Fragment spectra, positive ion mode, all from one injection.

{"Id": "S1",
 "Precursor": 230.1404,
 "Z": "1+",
 "data": {"72.0812": [13, "C4H10N+"], "86.0966": [8, "C5H12N+"], "110.8922": 3, "124.0874": [7, "C6H10N3+"], "126.1282": 12, "143.1547": 3, "148.0876": [6, "C8H10N3+ loss of C4H6N2"], "208.9548": 3, "221.2001": 3, "230.1405": [100, "precursor"]}}
-> Ion formula C12H16N5+; adduct and structure open. Estimated probability 0.97. RT = 2.5 min

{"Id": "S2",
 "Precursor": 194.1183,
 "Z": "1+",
 "data": {"58.0658": [21, "C3H8N+"], "72.0812": [29, "C4H10N+"], "86.0967": [30, "C5H12N+"], "89.0601": 22, "113.9642": 22, "126.1282": 33, "131.9516": 19, "135.0445": [66, "C8H7O2+ loss of C3H9N"], "154.9676": 17, "194.1183": [100, "precursor"]}}
-> Ion C11H16NO2+, likely [M+H]+ of C11H15NO2; structure open. Estimated probability 0.93. RT = 2.7 min

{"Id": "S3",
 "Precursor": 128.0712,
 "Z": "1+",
 "data": {"82.0654": [100, "C5H8N+ loss of CH2O2"], "84.0447": [78, "C4H6NO+ loss of C2H4O"], "84.0811": [26, "C5H10N+ loss of CO2"], "86.0066": 14, "86.0603": [15, "C4H8NO+ loss of C2H2O"], "86.9930": 18, "88.9529": 13, "100.0246": 26, "105.0036": 14, "128.0711": [61, "precursor"]}}
-> Ion formula C6H10NO2+; adduct and structure open. Likely class: Carboxylic acids and derivatives. Estimated probability 1.00. RT = 3.5 min

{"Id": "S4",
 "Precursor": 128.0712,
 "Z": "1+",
 "data": {"55.0549": [14, "C4H7+ loss of C2H3NO2"], "82.0141": 12, "82.0655": [100, "C5H8N+ loss of CH2O2"], "84.0447": [55, "C4H6NO+ loss of C2H4O"], "84.0811": [18, "C5H10N+ loss of CO2"], "86.0067": 20, "86.0604": [16, "C4H8NO+ loss of C2H2O"], "86.9930": 15, "100.0246": 20, "128.0711": [44, "precursor"]}}
-> Ion formula C6H10NO2+; adduct and structure open. Likely class: Carboxylic acids and derivatives. Estimated probability 1.00. RT = 3.7 min

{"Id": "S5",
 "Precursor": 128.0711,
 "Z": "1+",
 "data": {"55.0548": [12, "C4H7+ loss of C2H3NO2"], "82.0654": [100, "C5H8N+ loss of CH2O2"], "84.0447": [63, "C4H6NO+ loss of C2H4O"], "84.0810": [24, "C5H10N+ loss of CO2"], "86.0067": 13, "86.0603": [17, "C4H8NO+ loss of C2H2O"], "86.9929": 11, "100.0246": 14, "100.0761": [12, "C5H10NO+ loss of CO"], "128.0711": [80, "precursor"]}}
-> Ion formula C6H10NO2+; adduct and structure open. Likely class: Carboxylic acids and derivatives. Estimated probability 1.00. RT = 4.0 min

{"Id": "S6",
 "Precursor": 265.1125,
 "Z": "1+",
 "data": {"59.0497": [7, "C3H7O+"], "59.0609": [7, "C2H7N2+"], "81.0451": 4, "122.0717": [100, "C6H8N3+"], "123.0751": 7, "124.0875": [4, "C6H10N3+"], "128.9539": 10, "144.0483": [24, "C6H10NOS+"], "165.1137": [4, "C8H13N4+ loss of C4H4OS"], "207.1254": 4}}
-> Ion formula C12H17N4OS+; adduct and structure open. Likely class: Diazines. Estimated probability 1.00. RT = 4.1 min

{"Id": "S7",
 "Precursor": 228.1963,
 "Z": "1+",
 "data": {"67.0547": [27, "C5H7+"], "69.0704": [22, "C5H9+"], "81.0702": [38, "C6H9+"], "83.0859": [40, "C6H11+"], "95.0858": [100, "C7H11+"], "97.1015": [26, "C7H13+"], "109.1016": [71, "C8H13+"], "133.1017": [22, "C10H13+ loss of C3H13NO2"], "175.1487": [75, "C13H19+ loss of 2 H2O + NH3"], "193.1596": [31, "C13H21O+ loss of H2O + NH3"]}}
-> Ion formula C13H26NO2+; adduct and structure open. Likely class: Fatty Acyls. Estimated probability 1.00. RT = 4.2 min

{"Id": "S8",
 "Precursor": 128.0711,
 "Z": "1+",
 "data": {"55.0549": [10, "C4H7+ loss of C2H3NO2"], "82.0654": [100, "C5H8N+ loss of CH2O2"], "83.0858": 8, "84.0447": [85, "C4H6NO+ loss of C2H4O"], "84.0811": [25, "C5H10N+ loss of CO2"], "86.0066": 12, "86.0603": [16, "C4H8NO+ loss of C2H2O"], "100.0245": 14, "105.0036": 11, "128.0711": [97, "precursor"]}}
-> Ion formula C6H10NO2+; adduct and structure open. Likely class: Carboxylic acids and derivatives. Estimated probability 1.00. RT = 4.2 min

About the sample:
Acquired on: Q Exactive
Run type: blank
Method: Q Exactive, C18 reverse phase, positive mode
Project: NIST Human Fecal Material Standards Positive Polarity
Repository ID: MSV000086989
